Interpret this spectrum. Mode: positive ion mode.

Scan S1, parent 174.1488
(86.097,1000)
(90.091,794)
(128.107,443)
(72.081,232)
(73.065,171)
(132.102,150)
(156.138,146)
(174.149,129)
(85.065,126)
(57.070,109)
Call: Likely formula C9H19NO2 ([M+H]+, ion C9H20NO2+). tR 2.1 min.
Ranked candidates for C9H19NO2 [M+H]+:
  N-(4-hydroxybutyl)pentanamide, CCCCC(=O)NCCCCO 44%
  N-(4-hydroxybutyl)-3-methylbutanamide, CC(C)CC(=O)NCCCCO 9%
  something else 47%
Peak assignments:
  174.149 C9H20NO2+ precursor
  156.138 C9H18NO+
  132.102 C6H14NO2+
  128.107 C7H14NO+
  90.091 C4H12NO+
  86.097 C5H12N+
  85.065 C5H9O+
  73.065 C4H9O+
  72.081 C4H10N+
  57.070 C4H9+

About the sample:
Species: Homo sapiens
Acquired on: Q Exactive
Study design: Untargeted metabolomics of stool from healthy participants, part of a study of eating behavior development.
Clinical group: healthy
Extract: ethanol-water (9:1)
Material: stool
Method: C18 RP-UHPLC, Q Exactive, positive mode
Title: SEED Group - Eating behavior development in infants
Keywords: Metabolomics
MassIVE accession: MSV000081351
